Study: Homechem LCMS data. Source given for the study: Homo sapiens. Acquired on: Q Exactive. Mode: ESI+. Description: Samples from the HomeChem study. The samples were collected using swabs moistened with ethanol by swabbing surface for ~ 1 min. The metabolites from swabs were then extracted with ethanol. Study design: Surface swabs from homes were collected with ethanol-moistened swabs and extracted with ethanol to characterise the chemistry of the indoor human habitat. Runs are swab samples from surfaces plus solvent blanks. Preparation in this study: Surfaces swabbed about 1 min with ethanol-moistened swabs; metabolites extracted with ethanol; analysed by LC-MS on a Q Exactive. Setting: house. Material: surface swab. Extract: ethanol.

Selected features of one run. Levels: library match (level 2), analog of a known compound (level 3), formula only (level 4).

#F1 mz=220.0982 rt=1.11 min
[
(81.034 0.04) <C5H5O+ loss of C7H9NO2>
(122.060 0.01) <C7H8NO+ loss of C5H6O2>
(134.097 0.01) <C9H12N+ loss of C3H2O3>
(148.076 0.01) <C9H10NO+ loss of C3H4O2>
(164.070 0.02) <C9H10NO2+ loss of C3H4O>
(174.091 0.05) <C11H12NO+ loss of CH2O2>
(176.070 0.01) <C10H10NO2+ loss of C2H4O>
(178.050 0.02) <C9H8NO3+ loss of C3H6>
(178.085 0.01)
(192.066 0.01) <C10H10NO3+ loss of C2H4>
(192.102 0.02) <C11H14NO2+ loss of CO>
(202.086 0.12) <C12H12NO2+ loss of H2O>
(202.123 0.01)
(220.097 1.00) <C12H14NO3+ precursor>
]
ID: The ion is C12H14NO3+. Estimated probability 0.92.

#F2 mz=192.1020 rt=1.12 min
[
(81.034 0.03) <C5H5O+ loss of C6H9NO>
(107.060 0.02)
(108.044 0.02) <C6H6NO+ loss of C5H8O>
(110.060 0.02) <C6H8NO+ loss of C5H6O>
(121.089 0.02) <C8H11N+•>
(122.060 0.02) <C7H8NO+ loss of C4H6O>
(133.065 0.02) <C9H9O+ loss of C2H5NO>
(140.034 0.03)
(146.060 0.02) <C9H8NO+ loss of C2H6O>
(150.091 0.04) <C9H12NO+ loss of C2H2O>
(164.070 0.07) <C9H10NO2+ loss of C2H4>
(164.107 0.02) <C10H14NO+ loss of CO>
(174.091 0.04) <C11H12NO+ loss of H2O>
(192.102 1.00) <C11H14NO2+ precursor>
]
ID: The ion is C11H14NO2+. Estimated probability 0.98.

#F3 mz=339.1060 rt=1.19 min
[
(81.034 0.06) <C5H5O+>
(95.049 0.37) <C6H7O+>
(111.044 0.06) <C6H7O2+>
(123.044 1.00) <C7H7O2+>
(125.107 0.04)
(136.006 0.05)
(139.039 0.12) <C7H7O3+>
(147.044 0.48) <C9H7O2+ loss of C7H12O6>
(165.055 0.35) <C9H9O3+ loss of C7H10O5>
(165.123 0.04)
(177.055 0.06) <C10H9O3+ loss of C6H10O5>
(222.190 0.05)
(293.099 0.05)
(339.105 0.14) <C16H19O8+ precursor>
]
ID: The ion is C16H19O8+. Estimated probability 0.99.

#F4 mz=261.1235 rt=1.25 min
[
(98.060 0.12) <C5H8NO+ loss of C9H9NO2>
(107.049 0.42) <C7H7O+ loss of C7H10N2O2>
(113.071 0.07) <C5H9N2O+ loss of C9H8O2>
(119.049 0.03) <C8H7O+ loss of C6H10N2O2>
(130.049 0.03)
(136.076 0.83) <C8H10NO+ loss of C6H7NO2>
(147.044 0.08) <C9H7O2+ loss of C5H10N2O>
(154.074 0.09) <C7H10N2O2+•>
(155.081 0.20) <C7H11N2O2+ loss of C7H6O>
(188.107 0.07) <C12H14NO+ loss of C2H3NO2>
(197.128 0.07)
(233.129 0.13) <C13H17N2O2+ loss of CO>
(243.113 0.02)
(261.123 1.00) <C14H17N2O3+ precursor>
]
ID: C14H16N2O3, [M+H]+: cyclo(tyrosyl-prolyl) or an isomer (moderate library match). O=C1C(Cc2ccc(O)cc2)N=C(O)C2CCCN12

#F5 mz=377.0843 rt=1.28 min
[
(75.967 0.04)
(79.966 0.04)
(152.072 0.04)
(163.039 0.21) <C9H7O3+ caffeoyl acylium>
(185.021 0.07) <C9H6NaO3+ loss of C7H12O6>
(197.042 0.06) <C7H10NaO5+ loss of C9H8O4>
(215.053 0.33) <C7H12NaO6+ loss of C9H6O3>
(239.763 0.05)
(282.181 0.06)
(359.074 0.09) <C16H16NaO8+ loss of H2O>
(377.085 1.00) <C16H18NaO9+ precursor>
]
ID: [M+Na]+ of Chlorogenic Acid (C16H18O9); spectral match. O=C(C=Cc1ccc(O)c(O)c1)OC1CC(O)(C(=O)O)CC(O)C1O Regioisomers cannot be ruled out by MS2.

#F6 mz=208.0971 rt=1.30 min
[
(113.060 0.02) <C6H9O2+ loss of C5H5NO>
(120.081 0.02) <C8H10N+ loss of C3H4O3>
(122.060 0.15) <C7H8NO+ loss of C4H6O2>
(134.060 0.01) <C8H8NO+ loss of C3H6O2>
(136.076 0.01) <C8H10NO+ loss of C3H4O2>
(148.075 0.02) <C9H10NO+ loss of C2H4O2>
(149.060 0.02) <C9H9O2+ loss of C2H5NO>
(162.055 0.01) <C9H8NO2+ loss of C2H6O>
(162.091 0.04) <C10H12NO+ loss of CH2O2>
(166.086 0.01) <C9H12NO2+ loss of C2H2O>
(180.102 0.01) <C10H14NO2+ loss of CO>
(190.086 0.04) <C11H12NO2+ loss of H2O>
(190.121 0.01)
(208.097 1.00) <C11H14NO3+ precursor>
]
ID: C11H14NO3+; most likely C11H13NO3 as [M+H]+. No structure assigned. Estimated probability 0.74.

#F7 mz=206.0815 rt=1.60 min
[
(81.034 0.05) <C5H5O+ loss of C6H7NO2>
(122.061 0.03) <C7H8NO+ loss of C4H4O2>
(138.055 0.20) <C7H8NO2+ loss of C4H4O>
(146.060 0.03) <C9H8NO+ loss of C2H4O2>
(146.096 0.02)
(154.050 0.02) <C7H8NO3+ loss of C4H4>
(160.076 0.06) <C10H10NO+ loss of CH2O2>
(164.070 0.02) <C9H10NO2+ loss of C2H2O>
(178.049 0.02) <C9H8NO3+ loss of C2H4>
(178.086 0.07) <C10H12NO2+ loss of CO>
(188.070 0.14) <C11H10NO2+ loss of H2O>
(188.107 0.04)
(189.055 0.02) <C11H9O3+ loss of NH3>
(206.081 1.00) <C11H12NO3+ precursor>
]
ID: The ion is C11H12NO3+. Estimated probability 0.99.

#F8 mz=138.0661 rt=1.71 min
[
(81.045 0.02)
(82.053 0.01)
(83.061 0.12) <C4H7N2+ loss of C2HNO>
(94.065 0.01)
(96.044 0.01)
(97.040 0.01)
(109.040 0.05) <C5H5N2O+ loss of CH3N>
(110.071 0.41) <C5H8N3+ loss of CO>
(111.055 0.03) <C5H7N2O+ loss of HCN>
(120.044 0.08)
(123.043 0.05) <C5H5N3O+•>
(138.066 1.00) <C6H8N3O+ precursor>
]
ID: The ion is C6H8N3O+. Estimated probability 1.00.

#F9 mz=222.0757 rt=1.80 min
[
(122.060 0.11) <C7H8NO+ loss of C4H4O3>
(133.052 0.03)
(134.060 0.03)
(136.112 0.05)
(148.076 0.25) <C9H10NO+ loss of C2H2O3>
(163.075 0.03)
(176.071 1.00) <C10H10NO2+ loss of CH2O2>
(176.106 0.03)
(204.066 0.06) <C11H10NO3+ loss of H2O>
(204.101 0.05)
(222.076 0.18) <C11H12NO4+ precursor>
]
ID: C11H12NO4+; most likely C11H11NO4 as [M+H]+. No structure assigned. Estimated probability 0.96.

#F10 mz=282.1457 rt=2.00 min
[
(87.044 0.03)
(137.059 0.05) <C8H9O2+ loss of C5H11N3O2>
(166.086 0.05) <C9H12NO2+ loss of C4H8N2O2>
(180.102 0.17) <C10H14NO2+ loss of C3H6N2O2>
(207.113 0.06) <C11H15N2O2+ loss of C2H5NO2>
(208.097 0.10) <C11H14NO3+ loss of C2H6N2O>
(209.128 0.03)
(211.108 0.05) <C10H15N2O3+ loss of C3H5NO>
(223.110 0.05)
(237.124 0.12) <C12H17N2O3+ loss of CH3NO>
(264.124 0.02)
(265.118 1.00) <C13H17N2O4+ loss of NH3>
(282.144 0.64) <C13H20N3O4+ precursor>
]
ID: The ion is C13H20N3O4+. Estimated probability 0.99.

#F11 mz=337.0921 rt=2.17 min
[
(83.049 0.05) <C5H7O+>
(101.060 0.02)
(111.044 0.27) <C6H7O2+>
(129.054 0.06) <C6H9O3+>
(135.044 0.05) <C8H7O2+>
(145.028 0.06) <C9H5O2+ loss of C7H12O6>
(163.039 1.00) <C9H7O3+ loss of C7H10O5>
(181.050 0.23) <C9H9O4+ loss of C7H8O4>
(337.091 0.03) <C16H17O8+ precursor>
]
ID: The ion is C16H17O8+. Estimated probability 1.00.

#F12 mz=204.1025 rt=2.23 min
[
(81.034 0.09) <C5H5O+ loss of C7H9NO>
(94.065 0.02) <C6H8N+ loss of C6H6O2>
(95.049 0.01) <C6H7O+ loss of C6H7NO>
(104.049 0.02) <C7H6N+ loss of C5H8O2>
(122.060 0.11) <C7H8NO+ loss of C5H6O>
(136.076 0.03) <C8H10NO+ loss of C4H4O>
(140.071 0.04) <C7H10NO2+ loss of C5H4>
(160.076 0.01) <C10H10NO+ loss of C2H4O>
(161.084 0.03) <C10H11NO+•>
(162.091 0.02) <C10H12NO+ loss of C2H2O>
(176.070 0.01) <C10H10NO2+ loss of C2H4>
(176.107 0.02) <C11H14NO+ loss of CO>
(186.092 0.01) <C12H12NO+ loss of H2O>
(204.102 1.00) <C12H14NO2+ precursor>
]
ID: The ion is C12H14NO2+. Estimated probability 1.00.

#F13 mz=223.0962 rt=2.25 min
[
(95.049 0.04) <C6H7O+ loss of C6H8O3>
(121.065 0.04) <C8H9O+ loss of C4H6O3>
(123.080 0.16) <C8H11O+ loss of C4H4O3>
(135.081 0.05) <C9H11O+ loss of C3H4O3>
(137.096 0.07) <C9H13O+ loss of C3H2O3>
(144.081 0.08)
(151.075 0.08) <C9H11O2+ loss of C3H4O2>
(163.112 0.04)
(164.047 0.07) <C9H8O3+•>
(165.055 0.04) <C9H9O3+ loss of C3H6O>
(165.091 0.08) <C10H13O2+ loss of C2H2O2>
(179.070 0.04) <C10H11O3+ loss of C2H4O>
(180.078 0.11) <C10H12O3+•>
(223.096 1.00) <C12H15O4+ precursor>
]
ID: The ion is C12H15O4+. Estimated probability 0.92.

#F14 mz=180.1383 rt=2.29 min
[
(110.060 0.36) <C6H8NO+ loss of C5H10>
(120.081 0.01)
(124.076 0.03) <C7H10NO+ loss of C4H8>
(134.060 0.01)
(134.096 0.01)
(134.105 0.03)
(138.091 0.01)
(152.070 0.01)
(152.107 0.01)
(162.090 0.02)
(180.138 1.00) <C11H18NO+ precursor>
]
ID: The ion is C11H18NO+. Likely class: Organonitrogen compounds. Estimated probability 1.00.

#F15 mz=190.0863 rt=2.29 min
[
(108.044 0.23) <C6H6NO+ loss of C5H6O>
(122.060 0.06) <C7H8NO+ loss of C4H4O>
(126.055 0.16) <C6H8NO2+ loss of C5H4>
(133.052 0.01)
(140.071 0.01) <C7H10NO2+ loss of C4H2>
(146.060 0.01) <C9H8NO+ loss of C2H4O>
(147.068 0.05) <C9H9NO+•>
(148.076 0.14) <C9H10NO+ loss of C2H2O>
(161.084 0.02) <C10H11NO+•>
(162.054 0.02) <C9H8NO2+ loss of C2H4>
(162.091 0.06) <C10H12NO+ loss of CO>
(172.076 0.02) <C11H10NO+ loss of H2O>
(172.120 0.01)
(190.086 1.00) <C11H12NO2+ precursor>
]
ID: The ion is C11H12NO2+. Estimated probability 0.99.

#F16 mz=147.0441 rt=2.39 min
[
(91.054 0.33) <C7H7+ loss of C2O2>
(105.070 0.04)
(119.049 0.95) <C8H7O+ loss of CO>
(119.086 0.10)
(123.964 0.04)
(147.044 1.00) <C9H7O2+ precursor>
]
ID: The ion is C9H7O2+. Estimated probability 1.00.

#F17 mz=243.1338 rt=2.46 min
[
(84.045 0.71) <C4H6NO+ loss of C7H13NO3>
(86.097 1.00) <C5H12N+ loss of C6H7NO4>
(125.096 0.02)
(129.066 0.09) <C5H9N2O2+ loss of C6H10O2>
(132.102 0.55) <C6H14NO2+ loss of C5H5NO2>
(141.066 0.06) <C6H9N2O2+ loss of C5H10O2>
(197.128 0.47) <C10H17N2O2+ loss of CH2O2>
(243.134 0.06) <C11H19N2O4+ precursor>
]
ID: C11H19N2O4+; most likely C11H18N2O4 as [M+H]+. No structure assigned. Likely class: Carboxylic acids and derivatives. Estimated probability 0.83.
Candidates for C11H18N2O4 [M+H]+, with the chance of each: 3-(5-butan-2-yl-3,6-dioxopiperazin-2-yl)propanoic acid, CCC(C)C1NC(=O)C(CCC(=O)O)NC1=O 7%; PyroglutamylIsoleucine, CCC(C)C(NC(=O)C1CCC(=O)N1)C(=O)O 6%; Pyroglutamylleucine, CC(C)CC(NC(=O)C1CCC(=O)N1)C(=O)O 5%; something else 82%

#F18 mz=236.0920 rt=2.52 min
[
(122.060 0.07) <C7H8NO+ loss of C5H6O3>
(148.039 0.09) <C8H6NO2+ loss of C4H8O2>
(148.076 0.04) <C9H10NO+ loss of C3H4O3>
(149.047 0.03)
(162.091 0.16) <C10H12NO+ loss of C2H2O3>
(172.076 0.05) <C11H10NO+ loss of CH2O2 + H2O>
(190.086 1.00) <C11H12NO2+ loss of CH2O2>
(218.081 0.06) <C12H12NO3+ loss of H2O>
(236.092 0.12) <C12H14NO4+ precursor>
]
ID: The ion is C12H14NO4+. Estimated probability 1.00.
Candidates for C12H13NO4 [M+H]+, with the chance of each: 2-methyl-2-(3-oxo-4H-1,4-benzoxazin-2-yl)propanoic acid, CC(C)(C(=O)O)C1Oc2ccccc2NC1=O 14%; something else 86%

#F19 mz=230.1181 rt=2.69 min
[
(107.049 1.00) <C7H7O+ loss of C7H9NO>
(124.076 0.18) <C7H10NO+ loss of C7H6O>
(230.118 0.28) <C14H16NO2+ precursor>
]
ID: The ion is C14H16NO2+. Estimated probability 1.00.

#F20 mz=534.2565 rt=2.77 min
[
(84.045 0.16) <C4H6NO+>
(86.097 0.08) <C5H12N+>
(91.054 0.04)
(119.049 0.04)
(129.066 0.18) <C5H9N2O2+>
(136.076 1.00) <C8H10NO+>
(195.076 0.04) <C9H11N2O3+>
(212.103 0.05) <C9H14N3O3+>
(223.071 0.02)
(240.098 0.11) <C10H14N3O4+>
(295.165 0.11) <C15H23N2O4+>
(403.161 0.05) <C19H23N4O6+ loss of C6H13NO2>
]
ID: C25H36N5O8+; most likely C25H35N5O8 as [M+H]+. No structure assigned. Likely class: Polypeptides. Estimated probability 0.99.
Candidates for C25H35N5O8 [M+H]+, with the chance of each: CC(C)CC(NC(=O)C(Cc1ccc(O)cc1)NC(=O)C(CCC(N)=O)NC(=O)C1CCC(=O)N1)C(=O)O (in silico) 10%; CCC(C)C(NC(=O)C(Cc1ccc(O)cc1)NC(=O)C(CCC(N)=O)NC(=O)C1CCC(=O)N1)C(=O)O (in silico) 3%; something else 87%

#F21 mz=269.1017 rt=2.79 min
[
(81.070 0.11) <C6H9+ loss of C7H8O6>
(85.065 0.20) <C5H9O+ loss of C8H8O5>
(95.086 0.14) <C7H11+ loss of C6H6O6>
(99.044 0.09) <C5H7O2+ loss of C8H10O4>
(123.081 0.22) <C8H11O+ loss of C5H6O5>
(125.060 0.12) <C7H9O2+ loss of C6H8O4>
(141.091 0.12) <C8H13O2+ loss of C5H4O4>
(145.101 0.08) <C11H13+ loss of C2H4O6>
(147.117 0.08) <C11H15+ loss of C2H2O6>
(149.023 1.00) <C8H5O3+ loss of C5H12O3>
(187.112 0.08)
(251.091 0.35) <C13H15O5+ loss of H2O>
(251.120 0.08)
(269.098 0.15)
]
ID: C13H17O6+; most likely C13H16O6 as [M+H]+. No structure assigned. Likely class: Benzene and substituted derivatives. Estimated probability 0.98.
Candidates for C13H16O6 [M+H]+, with the chance of each: CC(CO)(CO)COC(=O)c1ccccc1C(=O)O 9%; CC(CO)(CO)COC(=O)c1ccc(C(=O)O)cc1 (in silico) 7%; something else 84%

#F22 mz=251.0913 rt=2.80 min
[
(79.054 0.02)
(85.065 0.14) <C5H9O+ loss of C8H6O4>
(95.049 0.02)
(123.080 0.03)
(149.023 1.00) <C8H5O3+ loss of C5H10O2>
(167.034 0.06) <C8H7O4+ loss of C5H8O>
(251.092 0.28) <C13H15O5+ precursor>
]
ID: The ion is C13H15O5+. Estimated probability 0.99. Co-elutes with F21, which gives this ion as a fragment: possibly formed in the source.

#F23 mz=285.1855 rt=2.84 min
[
(92.050 0.12)
(93.070 0.12) <C7H9+ loss of C12H16O2>
(107.086 0.23) <C8H11+ loss of C11H14O2>
(108.044 0.23)
(131.086 0.14) <C10H11+ loss of C9H14O2>
(145.101 0.14) <C11H13+ loss of C8H12O2>
(156.011 0.53)
(183.117 0.30) <C14H15+ loss of C5H10O2>
(197.132 0.19) <C15H17+ loss of C4H8O2>
(211.148 0.17) <C16H19+ loss of C3H6O2>
(229.122 0.18) <C15H17O2+ loss of C4H8>
(239.180 0.62) <C18H23+ loss of CH2O2>
(267.173 0.20)
(285.185 1.00) <C19H25O2+ precursor>
]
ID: The ion is C19H25O2+. Estimated probability 1.00.

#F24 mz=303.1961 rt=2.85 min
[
(105.070 0.21) <C8H9+ loss of C11H18O3>
(107.085 0.19) <C8H11+ loss of C11H16O3>
(119.086 0.25) <C9H11+ loss of C10H16O3>
(131.086 0.54) <C10H11+ loss of C9H16O3>
(139.086 0.32)
(145.102 0.18) <C11H13+ loss of C8H14O3>
(189.095 0.23)
(211.148 1.00) <C16H19+ loss of C3H8O3>
(229.122 0.23) <C15H17O2+ loss of C4H10O>
(239.144 0.18) <C17H19O+ loss of C2H8O2>
(239.180 0.33) <C18H23+ loss of CH2O2 + H2O>
(257.154 0.22) <C17H21O2+ loss of C2H6O>
(285.185 0.90) <C19H25O2+ loss of H2O>
(303.200 0.47)
]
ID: The ion is C19H27O3+. Estimated probability 1.00.

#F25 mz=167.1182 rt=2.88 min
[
(79.054 0.05) <C6H7+ loss of C3H8N2O>
(81.070 0.04) <C6H9+ loss of C3H6N2O>
(83.061 0.09) <C4H7N2+ loss of C5H8O>
(93.070 0.06) <C7H9+ loss of C2H6N2O>
(97.076 0.07) <C5H9N2+ loss of C4H6O>
(107.086 0.15) <C8H11+ loss of CH4N2O>
(109.065 0.08) <C7H9O+ loss of C2H6N2>
(121.101 0.08)
(131.086 0.03)
(138.079 0.19) <C7H10N2O+•>
(149.096 0.10)
(149.132 0.05)
(152.094 0.05) <C8H12N2O+•>
(167.118 1.00) <C9H15N2O+ precursor>
]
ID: C9H15N2O+; most likely C9H14N2O as [M+H]+. No structure assigned. Estimated probability 0.95.
Candidates for C9H14N2O [M+H]+, with the chance of each: CCC(C)c1nccnc1OC 30%; something else 70%

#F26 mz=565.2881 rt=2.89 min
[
(83.060 0.05) <C4H7N2+>
(86.097 0.02)
(93.045 0.03)
(110.071 1.00) <C5H8N3+>
(155.093 0.25) <C6H11N4O+>
(159.092 0.42) <C10H11N2+>
(187.086 0.04) <C11H11N2O+>
(197.129 0.03)
(279.124 0.05) <C16H15N4O+>
(296.151 0.03)
(324.144 0.04)
(520.268 0.06) <C27H34N7O4+ loss of CH3NO>
(548.263 0.06) <C28H34N7O5+ loss of NH3>
(565.289 0.20) <C28H37N8O5+ precursor>
]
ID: C28H37N8O5+; most likely C28H36N8O5 as [M+H]+. No structure assigned. Estimated probability 0.93.
Candidates for C28H36N8O5 [M+H]+, with the chance of each: CC(C)CC(NC(=O)C1CCC(=O)N1)C(=O)NC(Cc1c[nH]c2ccccc12)C(=O)NC(Cc1cnc[nH]1)C(N)=O (in silico) 6%; CCC(C)C(NC(=O)C1CCC(=O)N1)C(=O)NC(Cc1c[nH]c2ccccc12)C(=O)NC(Cc1cnc[nH]1)C(N)=O (in silico) 6%; something else 88%

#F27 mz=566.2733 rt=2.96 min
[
(83.060 0.03)
(86.097 0.03)
(95.061 0.06) <C5H7N2+>
(110.071 0.98) <C5H8N3+>
(130.065 0.03)
(132.081 0.07) <C9H10N+>
(156.077 1.00) <C6H10N3O2+>
(159.092 0.62) <C10H11N2+>
(170.060 0.07) <C11H8NO+>
(187.086 0.04) <C11H11N2O+>
(197.128 0.05) <C10H17N2O2+>
(325.129 0.08)
(342.156 0.06) <C17H20N5O3+>
(566.273 0.31) <C28H36N7O6+ precursor>
]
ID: C28H36N7O6+; most likely C28H35N7O6 as [M+H]+. No structure assigned. Likely class: Polypeptides. Estimated probability 0.98.
Candidates, with the chance of each: CCC(C)C(NC(=O)C1CCC(=O)N1)C(=O)NC(Cc1c[nH]c2ccccc12)C(=O)NC(Cc1cnc[nH]1)C(=O)O as [M+H]+ (in silico) 14%; CC(C)CC(NC(=O)C1CCC(=O)N1)C(=O)NC(Cc1c[nH]c2ccccc12)C(=O)NC(Cc1cnc[nH]1)C(=O)O as [M+H]+ (in silico) 4%; CCC(C)C(NC(=O)C(N)CCC(=O)O)C(=O)NC(Cc1c[nH]c2ccccc12)C(=O)NC(Cc1cnc[nH]1)C(=O)O as [M+H-H2O]+ (in silico) 3%; something else 79%

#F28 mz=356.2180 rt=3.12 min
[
(81.034 0.03)
(84.045 0.15) <C4H6NO+>
(86.097 1.00) <C5H12N+>
(95.049 0.02)
(98.060 0.11) <C5H8NO+>
(126.055 0.14) <C6H8NO2+>
(129.066 0.19) <C5H9N2O2+>
(132.102 0.43) <C6H14NO2+>
(169.134 0.02)
(197.128 0.40) <C10H17N2O2+ loss of C7H13NO3>
(211.144 0.09) <C11H19N2O2+ loss of C6H11NO3>
(225.124 0.04)
(338.139 0.06)
]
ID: The ion is C17H30N3O5+. Estimated probability 1.00.

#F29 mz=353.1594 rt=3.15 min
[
(85.065 0.27) <C5H9O+>
(103.075 0.03)
(149.023 1.00) <C8H5O3+>
(167.034 0.09) <C8H7O4+ loss of C10H18O3>
(203.070 0.02)
(233.081 0.20) <C13H13O4+ loss of C5H12O3>
(251.091 0.51) <C13H15O5+ loss of C5H10O2>
(269.102 0.53) <C13H17O6+ loss of C5H8O>
(335.147 0.02)
(335.185 0.02)
(353.159 0.62) <C18H25O7+ precursor>
]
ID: The ion is C18H25O7+. Likely class: Benzene and substituted derivatives. Estimated probability 0.97.

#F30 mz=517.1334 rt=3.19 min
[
(86.096 0.02)
(89.039 0.03)
(117.033 0.04)
(135.044 0.10) <C8H7O2+>
(145.028 0.11) <C9H5O2+>
(163.039 1.00) <C9H7O3+>
]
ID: Isochlorogenic acid A, O=C(C=Cc1ccc(O)c(O)c1)OC1CC(O)(C(=O)O)CC(OC(=O)C=Cc2ccc(O)c(O)c2)C1O or a close isomer (C25H24O12, [M+H]+). Estimated probability 0.95.
Candidates for C25H24O12 [M+H]+, with the chance of each: Isochlorogenic acid A, O=C(C=Cc1ccc(O)c(O)c1)OC1CC(O)(C(=O)O)CC(OC(=O)C=Cc2ccc(O)c(O)c2)C1O 42%; 3,4-di-O-caffeoylquinic acid, O=C(C=Cc1ccc(O)c(O)c1)OC1CC(O)(C(=O)O)CC(O)C1OC(=O)C=Cc1ccc(O)c(O)c1 17%; Cynarin, O=C(C=Cc1ccc(O)c(O)c1)OC1CC(OC(=O)C=Cc2ccc(O)c(O)c2)(C(=O)O)CC(O)C1O 13%; 1,4-Dicaffeoylquinic acid, O=C(C=Cc1ccc(O)c(O)c1)OC1C(O)CC(OC(=O)C=Cc2ccc(O)c(O)c2)(C(=O)O)CC1O 6%; something else 22%

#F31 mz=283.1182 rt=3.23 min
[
(81.070 0.53) <C6H9+>
(95.049 0.56) <C6H7O+ loss of C8H12O5>
(107.086 0.54) <C8H11+ loss of C6H8O6>
(119.085 0.62) <C9H11+ loss of C5H8O6>
(133.101 0.64) <C10H13+ loss of C4H6O6>
(135.117 0.78) <C10H15+ loss of C4H4O6>
(145.101 0.53) <C11H13+ loss of C3H6O6>
(149.023 1.00) <C8H5O3+ loss of C6H14O3>
(159.117 0.71) <C12H15+ loss of C2H4O6>
(161.096 0.64) <C11H13O+ loss of C3H6O5>
(163.112 0.55) <C11H15O+ loss of C3H4O5>
(177.128 0.54) <C12H17O+ loss of C2H2O5>
(179.107 0.55) <C11H15O2+ loss of C3H4O4>
(247.170 0.61)
]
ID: The ion is C14H19O6+. Estimated probability 0.91.

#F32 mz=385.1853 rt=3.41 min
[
(79.054 0.04) <C6H7+>
(81.070 0.08) <C6H9+>
(85.065 0.15) <C5H9O+>
(99.080 0.16) <C6H11O+>
(103.075 0.05) <C5H11O2+>
(149.023 1.00) <C8H5O3+>
(167.034 0.11) <C8H7O4+>
(233.081 0.03)
(247.098 0.03)
(251.091 0.52) <C13H15O5+ loss of C6H14O3>
(265.107 0.25) <C14H17O5+ loss of C5H12O3>
(269.102 0.50) <C13H17O6+ loss of C6H12O2>
(283.118 0.37) <C14H19O6+ loss of C5H10O2>
(367.175 0.44) <C19H27O7+ loss of H2O>
]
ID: C19H29O8+; most likely C19H28O8 as [M+H]+. No structure assigned. Likely class: Benzene and substituted derivatives. Estimated probability 0.98.

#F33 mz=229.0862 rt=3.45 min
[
(109.101 0.01)
(145.101 0.01)
(155.086 0.01) <C12H11+ loss of C2H2O3>
(165.070 0.01)
(173.096 0.01)
(183.080 0.21) <C13H11O+ loss of CH2O2>
(183.116 0.01)
(187.075 0.01)
(201.089 0.01)
(211.075 0.16) <C14H11O2+ loss of H2O>
(214.062 0.11) <C13H10O3+•>
(229.086 1.00) <C14H13O3+ precursor>
]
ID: C14H13O3+; most likely C14H12O3 as [M+H]+. No structure assigned. Estimated probability 0.93.
Candidates for C14H12O3 [M+H]+, with the chance of each: Pannarol, Cc1cc(O)c2c(c1)oc1cc(O)cc(C)c12 27%; 3,7-dimethyldibenzofuran-1,9-diol, Cc1cc(O)c2c(c1)oc1cc(C)cc(O)c12 6%; 3,7-dihydroxy-1,9-dimethyldibenzofuran, Cc1cc(O)cc2oc3cc(O)cc(C)c3c12 5%; 9-methylfluorene-2,7,9-triol, CC1(O)c2cc(O)ccc2-c2ccc(O)cc21 5%; something else 57%
